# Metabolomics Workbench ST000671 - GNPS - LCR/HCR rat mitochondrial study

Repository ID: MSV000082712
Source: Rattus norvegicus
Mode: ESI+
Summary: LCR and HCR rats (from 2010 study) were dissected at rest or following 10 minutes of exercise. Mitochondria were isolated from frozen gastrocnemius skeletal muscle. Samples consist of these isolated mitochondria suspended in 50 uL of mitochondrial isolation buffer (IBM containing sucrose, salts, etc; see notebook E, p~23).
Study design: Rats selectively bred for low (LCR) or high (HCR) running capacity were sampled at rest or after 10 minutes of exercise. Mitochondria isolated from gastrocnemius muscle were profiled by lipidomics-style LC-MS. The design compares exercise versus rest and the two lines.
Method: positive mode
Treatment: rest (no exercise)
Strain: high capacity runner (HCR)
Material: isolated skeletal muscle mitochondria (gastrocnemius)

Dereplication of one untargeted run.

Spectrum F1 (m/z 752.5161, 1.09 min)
89.060 [3.0] [C4H9O2+] 133.085 [8.0] [C6H13O3+] 165.090 [1.8] 175.096 [2.3] [C8H15O4+] 177.112 [5.8] [C8H17O4+] 221.138 [2.2] [C10H21O5+] 233.190 [6.5] [C16H25O+] 277.216 [13.5] [C18H29O2+] 321.242 [4.1] [C20H33O3+] 623.363 [4.4] [C30H55O13+ (C8H19N lost)] 691.458 [1.9] [C36H67O12+ (C2H7NO lost)] 735.487 [46.1] [C38H71O13+ (NH3 lost)] 750.108 [2.0] 752.512 [100.0] [C38H74NO13+ precursor]
What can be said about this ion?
Likely formula C38H70O13 ([M+NH4]+, ion C38H74NO13+).
Possible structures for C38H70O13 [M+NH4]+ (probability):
  CC(C)(C)CC(C)(C)c1ccc(OCCOCCOCCOCCOCCOCCOCCOCCOCCOCCOCCOCCO)cc1: 0.48
  CCCCCCCCc1ccc(OCCOCCOCCOCCOCCOCCOCCOCCOCCOCCOCCOCCO)cc1: 0.07
  none of these: 0.45

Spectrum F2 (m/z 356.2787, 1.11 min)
57.073 [5.5] 89.060 [3.1] 121.065 [19.1] [C8H9O+] 133.086 [5.6] 165.090 [20.3] [C10H13O2+ (C10H25NO2 lost)] 209.119 [3.3] 227.127 [100.0] [C12H19O4+ (C8H19N lost)] 339.256 [10.4] 356.281 [41.2] [C20H38NO4+ precursor]
Annotation?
Likely formula C20H34O4 ([M+NH4]+, ion C20H38NO4+). Class: Benzene and substituted derivatives.
Possible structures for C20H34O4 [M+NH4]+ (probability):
  CC(C)(C)CC(C)(C)c1ccc(OCCOCCOCCO)cc1: 0.51
  CCCCCC(C)(C)c1ccc(OCCOCCOCCO)cc1: 0.06
  none of these: 0.43

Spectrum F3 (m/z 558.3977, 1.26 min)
87.042 [2.1] 88.113 [12.9] [C5H14N+] 131.073 [4.1] 132.140 [6.2] 133.082 [7.0] 177.110 [4.4] 241.141 [5.6] [C13H21O4+] 277.212 [3.7] 279.143 [2.8] [C12H23O7+] 373.182 [21.8] [C18H29O8+ (C12H27N lost)] 429.246 [5.8] [C22H37O8+ (C8H19N lost)] 485.314 [12.2] [C26H45O8+ (C4H11N lost)] 541.371 [11.6] [C30H53O8+ (NH3 lost)] 558.401 [100.0] [C30H56NO8+ precursor]
Annotation?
Composition C30H56NO8+; not identified further. Another ion of the same compound would help confirm this.
